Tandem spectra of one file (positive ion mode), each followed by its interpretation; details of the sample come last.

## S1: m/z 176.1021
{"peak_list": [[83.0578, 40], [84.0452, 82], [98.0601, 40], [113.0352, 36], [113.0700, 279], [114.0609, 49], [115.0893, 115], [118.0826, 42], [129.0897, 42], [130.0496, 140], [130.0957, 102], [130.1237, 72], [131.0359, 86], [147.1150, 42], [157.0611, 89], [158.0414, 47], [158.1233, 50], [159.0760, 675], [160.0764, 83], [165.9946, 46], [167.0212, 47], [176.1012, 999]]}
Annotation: Likely formula C6H13N3O3 ([M+H]+, ion C6H14N3O3+). Class: Carboxylic acids and derivatives. RT = 0.5 min.
Possible structures for C6H13N3O3 [M+H]+ (probability): 5-amino-2-(2-methylhydrazinyl)-5-oxopentanoic acid, CNNC(CCC(N)=O)C(=O)O: 0.20 | Citrulline, NC(=O)NCCCC(N)C(=O)O: 0.07 | something else: 0.73
Assigned peaks: 84.0452: C4H6NO+ | 98.0601: C5H8NO+ | 113.0352: C4H5N2O2+ | 113.0700: C5H9N2O+ | 130.0496: C5H8NO3+ | 130.0957: C5H12N3O+ | 159.0760: C6H11N2O3+ | 176.1012: C6H14N3O3+ (precursor)

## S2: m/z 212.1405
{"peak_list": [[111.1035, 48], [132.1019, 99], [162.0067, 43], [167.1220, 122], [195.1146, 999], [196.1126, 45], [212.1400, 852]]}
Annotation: The ion is C10H18N3O2+. RT = 0.7 min.
Possible structures for C10H17N3O2 [M+H]+ (probability): NCCCC1NC(=O)C2CCCN2C1=O: 0.28 | something else: 0.72
Assigned peaks: 132.1019: C6H14NO2+ | 195.1146: C10H15N2O2+ | 212.1400: C10H18N3O2+ (precursor)

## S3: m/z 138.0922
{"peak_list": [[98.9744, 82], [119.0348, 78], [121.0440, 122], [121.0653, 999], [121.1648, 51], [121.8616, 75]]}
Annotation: The ion is C8H12NO+. RT = 0.7 min.
Assigned peaks: 121.0653: C8H9O+

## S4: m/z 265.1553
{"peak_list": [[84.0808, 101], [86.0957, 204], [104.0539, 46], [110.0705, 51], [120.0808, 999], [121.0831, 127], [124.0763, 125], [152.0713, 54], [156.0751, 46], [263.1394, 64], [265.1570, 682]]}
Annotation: Likely formula C14H20N2O3 ([M+H]+, ion C14H21N2O3+). Class: Carboxylic acids and derivatives. RT = 2.1 min.
Possible structures for C14H20N2O3 [M+H]+ (probability): Phenylalanylvaline, CC(C)C(NC(=O)C(N)Cc1ccccc1)C(=O)O: 0.18 | something else: 0.82
Assigned peaks: 84.0808: C5H10N+ | 86.0957: C5H12N+ | 120.0808: C8H10N+ | 124.0763: C7H10NO+ | 152.0713: C8H10NO2+ | 265.1570: C14H21N2O3+ (precursor)

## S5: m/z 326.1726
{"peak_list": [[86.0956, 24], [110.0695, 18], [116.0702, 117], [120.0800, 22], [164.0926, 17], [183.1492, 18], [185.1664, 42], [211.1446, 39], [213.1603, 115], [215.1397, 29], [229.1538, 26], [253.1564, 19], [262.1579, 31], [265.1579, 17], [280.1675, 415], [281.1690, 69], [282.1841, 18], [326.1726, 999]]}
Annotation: The ion is C15H24N3O5+. RT = 2.2 min.
Assigned peaks: 86.0956: C5H12N+ | 110.0695: C5H8N3+ | 116.0702: C5H10NO2+ | 120.0800: C8H10N+ | 164.0926: C6H14NO4+ | 183.1492: C10H19N2O+ | 185.1664: C10H21N2O+ | 211.1446: C11H19N2O2+ | 213.1603: C11H21N2O2+ | 215.1397: C10H19N2O3+ | 229.1538: C11H21N2O3+ | 253.1564: C13H21N2O3+ | 280.1675: C14H22N3O3+ | 282.1841: C14H24N3O3+ | 326.1726: C15H24N3O5+ (precursor)

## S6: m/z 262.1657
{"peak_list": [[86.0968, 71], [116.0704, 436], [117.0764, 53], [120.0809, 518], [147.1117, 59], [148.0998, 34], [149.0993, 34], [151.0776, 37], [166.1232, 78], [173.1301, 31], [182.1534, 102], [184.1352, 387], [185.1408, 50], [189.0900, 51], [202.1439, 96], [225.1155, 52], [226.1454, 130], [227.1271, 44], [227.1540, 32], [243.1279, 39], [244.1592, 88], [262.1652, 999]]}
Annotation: Likely formula C12H23NO5 ([M+H]+, ion C12H24NO5+). RT = 2.3 min.
Assigned peaks: 86.0968: C5H12N+ | 116.0704: C5H10NO2+ | 120.0809: C8H10N+ | 166.1232: C10H16NO+ | 182.1534: C11H20NO+ | 202.1439: C10H20NO3+ | 226.1454: C12H20NO3+ | 227.1271: C12H19O4+ | 262.1652: C12H24NO5+ (precursor)

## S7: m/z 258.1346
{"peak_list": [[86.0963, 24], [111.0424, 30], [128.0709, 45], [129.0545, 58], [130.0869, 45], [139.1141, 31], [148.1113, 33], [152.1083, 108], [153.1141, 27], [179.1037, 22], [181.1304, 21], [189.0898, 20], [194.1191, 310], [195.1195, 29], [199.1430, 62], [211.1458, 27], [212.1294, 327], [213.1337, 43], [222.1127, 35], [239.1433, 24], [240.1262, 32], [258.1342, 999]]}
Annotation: Likely formula C12H19NO5 ([M+H]+, ion C12H20NO5+). RT = 2.8 min.
Assigned peaks: 86.0963: C5H12N+ | 111.0424: C6H7O2+ | 128.0709: C6H10NO2+ | 129.0545: C6H9O3+ | 130.0869: C6H12NO2+ | 148.1113: C10H14N+ | 152.1083: C9H14NO+ | 194.1191: C11H16NO2+ | 212.1294: C11H18NO3+ | 222.1127: C12H16NO3+ | 258.1342: C12H20NO5+ (precursor)

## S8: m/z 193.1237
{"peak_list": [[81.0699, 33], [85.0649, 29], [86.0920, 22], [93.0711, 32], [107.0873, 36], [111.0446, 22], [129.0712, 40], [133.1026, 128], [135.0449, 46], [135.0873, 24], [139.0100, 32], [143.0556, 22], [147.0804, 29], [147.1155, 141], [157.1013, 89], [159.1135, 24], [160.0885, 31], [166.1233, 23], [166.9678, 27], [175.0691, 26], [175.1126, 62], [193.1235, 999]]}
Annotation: The ion is C12H17O2+. RT = 3.4 min.
Assigned peaks: 81.0699: C6H9+ | 85.0649: C5H9O+ | 93.0711: C7H9+ | 111.0446: C6H7O2+ | 129.0712: C10H9+ | 133.1026: C10H13+ | 135.0449: C8H7O2+ | 147.0804: C10H11O+ | 147.1155: C11H15+ | 157.1013: C12H13+ | 175.1126: C12H15O+ | 193.1235: C12H17O2+ (precursor)

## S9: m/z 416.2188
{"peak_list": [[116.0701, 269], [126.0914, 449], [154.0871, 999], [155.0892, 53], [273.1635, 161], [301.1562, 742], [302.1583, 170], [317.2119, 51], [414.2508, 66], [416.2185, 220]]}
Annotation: Likely formula C22H29N3O5 ([M+H]+, ion C22H30N3O5+). RT = 3.7 min.
Assigned peaks: 116.0701: C5H10NO2+ | 126.0914: C7H12NO+ | 154.0871: C8H12NO2+ | 273.1635: C21H21+ | 301.1562: C17H21N2O3+ | 317.2119: C20H29O3+ | 416.2185: C22H30N3O5+ (precursor)

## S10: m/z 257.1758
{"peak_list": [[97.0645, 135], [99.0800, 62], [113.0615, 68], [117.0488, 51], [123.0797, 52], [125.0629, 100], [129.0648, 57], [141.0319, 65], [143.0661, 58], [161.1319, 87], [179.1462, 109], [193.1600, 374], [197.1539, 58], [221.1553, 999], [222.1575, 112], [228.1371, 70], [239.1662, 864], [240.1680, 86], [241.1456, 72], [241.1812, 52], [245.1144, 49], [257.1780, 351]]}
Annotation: Likely formula C14H24O4 ([M+H]+, ion C14H25O4+). RT = 3.9 min.
Assigned peaks: 97.0645: C6H9O+ | 99.0800: C6H11O+ | 123.0797: C8H11O+ | 161.1319: C12H17+ | 193.1600: C13H21O+ | 197.1539: C12H21O2+ | 221.1553: C14H21O2+ | 239.1662: C14H23O3+ | 241.1456: C13H21O4+

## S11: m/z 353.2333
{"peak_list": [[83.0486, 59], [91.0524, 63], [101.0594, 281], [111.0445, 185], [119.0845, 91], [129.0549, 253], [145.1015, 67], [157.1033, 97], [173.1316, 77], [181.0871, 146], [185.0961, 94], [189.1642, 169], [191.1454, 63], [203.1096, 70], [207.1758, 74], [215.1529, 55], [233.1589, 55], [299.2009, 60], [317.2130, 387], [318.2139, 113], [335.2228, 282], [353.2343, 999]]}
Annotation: The ion is C20H33O5+. RT = 4.1 min.
Assigned peaks: 83.0486: C5H7O+ | 101.0594: C5H9O2+ | 111.0445: C6H7O2+ | 119.0845: C9H11+ | 129.0549: C6H9O3+ | 145.1015: C11H13+ | 173.1316: C13H17+ | 181.0871: C10H13O3+ | 185.0961: C13H13O+ | 189.1642: C14H21+ | 207.1758: C14H23O+ | 299.2009: C20H27O2+ | 317.2130: C20H29O3+ | 335.2228: C20H31O4+

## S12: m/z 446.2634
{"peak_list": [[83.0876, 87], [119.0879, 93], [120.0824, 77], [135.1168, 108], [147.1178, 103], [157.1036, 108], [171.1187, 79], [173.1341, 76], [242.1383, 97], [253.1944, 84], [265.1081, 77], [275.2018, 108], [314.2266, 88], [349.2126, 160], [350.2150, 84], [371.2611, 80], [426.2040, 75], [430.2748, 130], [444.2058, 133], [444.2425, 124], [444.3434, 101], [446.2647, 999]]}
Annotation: Likely formula C22H37N3O5 ([M+Na]+, ion C22H37N3NaO5+). This ion alone may not settle the call. RT = 4.8 min.
Assigned peaks: 120.0824: C8H10N+ | 135.1168: C10H15+ | 147.1178: C11H15+ | 173.1341: C13H17+ | 265.1081: C14H17O5+ | 275.2018: C18H27O2+ | 314.2266: C15H33NNaO4+ | 446.2647: C22H37N3NaO5+ (precursor)

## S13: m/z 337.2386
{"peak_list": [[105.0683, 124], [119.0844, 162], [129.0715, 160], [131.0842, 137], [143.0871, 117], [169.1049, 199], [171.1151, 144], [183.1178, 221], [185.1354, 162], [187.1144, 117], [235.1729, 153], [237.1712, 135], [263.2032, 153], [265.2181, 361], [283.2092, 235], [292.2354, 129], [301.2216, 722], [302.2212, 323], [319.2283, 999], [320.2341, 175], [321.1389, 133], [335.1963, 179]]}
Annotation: The ion is C20H33O4+. RT = 4.9 min.
Assigned peaks: 105.0683: C8H9+ | 119.0844: C9H11+ | 129.0715: C10H9+ | 131.0842: C10H11+ | 143.0871: C11H11+ | 171.1151: C13H15+ | 183.1178: C14H15+ | 263.2032: C17H27O2+ | 265.2181: C17H29O2+ | 319.2283: C20H31O3+

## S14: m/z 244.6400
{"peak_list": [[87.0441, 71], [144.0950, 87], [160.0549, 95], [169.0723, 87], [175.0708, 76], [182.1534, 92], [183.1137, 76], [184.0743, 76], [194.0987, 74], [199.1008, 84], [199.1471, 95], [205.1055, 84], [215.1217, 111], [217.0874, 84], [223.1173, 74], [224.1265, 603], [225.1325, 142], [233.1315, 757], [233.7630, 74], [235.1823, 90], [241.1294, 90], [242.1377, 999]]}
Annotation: No confident match or formula. RT = 5.7 min

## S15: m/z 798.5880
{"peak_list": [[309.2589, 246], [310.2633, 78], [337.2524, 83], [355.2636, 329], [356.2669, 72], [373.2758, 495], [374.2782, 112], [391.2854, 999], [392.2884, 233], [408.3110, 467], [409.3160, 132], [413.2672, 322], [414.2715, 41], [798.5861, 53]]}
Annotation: The ion is C48H80NO8+. This ion alone may not settle the call. RT = 6.3 min.
Assigned peaks: 309.2589: C23H33+ | 337.2524: C24H33O+ | 355.2636: C24H35O2+ | 373.2758: C24H37O3+ | 391.2854: C24H39O4+ | 408.3110: C24H42NO4+ | 413.2672: C26H37O4+ | 798.5861: C48H80NO8+ (precursor)

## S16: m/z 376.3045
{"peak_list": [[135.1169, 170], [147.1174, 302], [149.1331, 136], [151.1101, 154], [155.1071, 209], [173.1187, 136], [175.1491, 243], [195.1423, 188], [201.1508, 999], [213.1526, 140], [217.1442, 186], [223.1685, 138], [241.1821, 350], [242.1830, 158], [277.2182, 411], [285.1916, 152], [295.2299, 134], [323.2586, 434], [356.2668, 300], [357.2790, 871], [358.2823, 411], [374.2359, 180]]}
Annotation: The ion is C20H42NO5+. RT = 6.4 min.
Assigned peaks: 135.1169: C10H15+ | 147.1174: C11H15+ | 149.1331: C11H17+ | 151.1101: C10H15O+ | 155.1071: C9H15O2+ | 173.1187: C9H17O3+ | 175.1491: C13H19+ | 217.1442: C11H21O4+ | 277.2182: C18H29O2+ | 323.2586: C20H35O3+

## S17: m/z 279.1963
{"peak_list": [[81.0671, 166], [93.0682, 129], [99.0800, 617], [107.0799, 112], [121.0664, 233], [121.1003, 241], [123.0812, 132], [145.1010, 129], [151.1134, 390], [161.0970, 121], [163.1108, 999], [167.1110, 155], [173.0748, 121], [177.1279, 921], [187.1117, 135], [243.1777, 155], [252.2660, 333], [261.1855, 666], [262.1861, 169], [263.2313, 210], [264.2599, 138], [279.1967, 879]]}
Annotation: The ion is C17H27O3+. RT = 7.0 min.
Assigned peaks: 93.0682: C7H9+ | 99.0800: C6H11O+ | 121.0664: C8H9O+ | 121.1003: C9H13+ | 123.0812: C8H11O+ | 145.1010: C11H13+ | 151.1134: C10H15O+ | 161.0970: C11H13O+ | 163.1108: C11H15O+ | 177.1279: C12H17O+ | 261.1855: C17H25O2+ | 279.1967: C17H27O3+ (precursor)

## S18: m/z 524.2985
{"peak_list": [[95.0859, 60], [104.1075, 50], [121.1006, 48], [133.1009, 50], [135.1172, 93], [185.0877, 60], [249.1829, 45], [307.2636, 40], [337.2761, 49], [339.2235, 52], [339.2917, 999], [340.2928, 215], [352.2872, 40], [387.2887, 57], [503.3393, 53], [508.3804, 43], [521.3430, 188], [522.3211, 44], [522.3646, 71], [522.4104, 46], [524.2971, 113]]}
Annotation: The ion is C24H47NO9P+. Class: Glycerophospholipids. RT = 7.4 min.
Assigned peaks: 95.0859: C7H11+ | 104.1075: C5H14NO+ | 121.1006: C9H13+ | 133.1009: C10H13+ | 135.1172: C10H15+ | 249.1829: C16H25O2+ | 307.2636: C20H35O2+ | 337.2761: C21H37O3+ | 339.2917: C21H39O3+ | 352.2872: C21H38NO3+ | 524.2971: C24H47NO9P+ (precursor)

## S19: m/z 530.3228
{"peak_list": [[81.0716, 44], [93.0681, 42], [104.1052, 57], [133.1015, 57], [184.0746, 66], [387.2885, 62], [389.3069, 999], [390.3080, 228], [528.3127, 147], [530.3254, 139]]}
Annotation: The ion is C27H49NO7P+. Class: Glycerophospholipids. RT = 7.7 min.
Assigned peaks: 81.0716: C6H9+ | 93.0681: C7H9+ | 104.1052: C5H14NO+ | 133.1015: C10H13+ | 387.2885: C25H39O3+ | 389.3069: C25H41O3+ | 530.3254: C27H49NO7P+ (precursor)

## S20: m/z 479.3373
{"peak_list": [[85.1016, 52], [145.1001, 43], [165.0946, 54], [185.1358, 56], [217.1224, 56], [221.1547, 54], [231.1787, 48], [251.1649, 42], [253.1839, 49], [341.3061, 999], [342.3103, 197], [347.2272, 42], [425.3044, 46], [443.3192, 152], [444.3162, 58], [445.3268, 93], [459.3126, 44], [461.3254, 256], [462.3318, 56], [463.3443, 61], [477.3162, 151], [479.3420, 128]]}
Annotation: Tentative composition C28H47O6+. RT = 8.2 min.
Assigned peaks: 85.1016: C6H13+ | 145.1001: C11H13+ | 217.1224: C14H17O2+ | 221.1547: C14H21O2+ | 251.1649: C15H23O3+ | 341.3061: C21H41O3+ | 425.3044: C28H41O3+ | 443.3192: C28H43O4+ | 461.3254: C28H45O5+ | 479.3420: C28H47O6+ (precursor)

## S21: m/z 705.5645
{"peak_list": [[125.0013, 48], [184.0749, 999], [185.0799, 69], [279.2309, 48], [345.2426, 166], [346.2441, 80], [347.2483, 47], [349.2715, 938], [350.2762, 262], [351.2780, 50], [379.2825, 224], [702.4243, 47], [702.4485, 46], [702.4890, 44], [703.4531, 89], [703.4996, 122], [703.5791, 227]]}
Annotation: No confident match or formula. RT = 9.9 min

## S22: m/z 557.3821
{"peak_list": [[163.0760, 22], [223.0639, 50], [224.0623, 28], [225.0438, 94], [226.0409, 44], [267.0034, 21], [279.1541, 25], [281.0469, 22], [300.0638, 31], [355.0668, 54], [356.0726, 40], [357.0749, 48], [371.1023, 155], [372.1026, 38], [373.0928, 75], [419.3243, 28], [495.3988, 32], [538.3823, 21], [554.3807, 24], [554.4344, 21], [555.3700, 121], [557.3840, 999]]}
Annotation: No confident match or formula. RT = 10.5 min

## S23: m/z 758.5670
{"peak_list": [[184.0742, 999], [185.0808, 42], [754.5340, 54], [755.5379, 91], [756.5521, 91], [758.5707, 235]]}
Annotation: Likely formula C42H80NO8P ([M+H]+, ion C42H81NO8P+). Class: Glycerophospholipids. RT = 11.3 min.
Assigned peaks: 185.0808: C9H13O4+ | 758.5707: C42H81NO8P+ (precursor)

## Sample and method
Organism: Mus musculus
Acquired on: maXis
Health: NASH, obesity, CD8KO
Antibiotics: none
Genotype: Cd8a knockout
Material: feces
Extract: ethanol-water (9:1)
Time: 6 months
Strain: C57Bl/6
Treatment: high-fat diet
Method: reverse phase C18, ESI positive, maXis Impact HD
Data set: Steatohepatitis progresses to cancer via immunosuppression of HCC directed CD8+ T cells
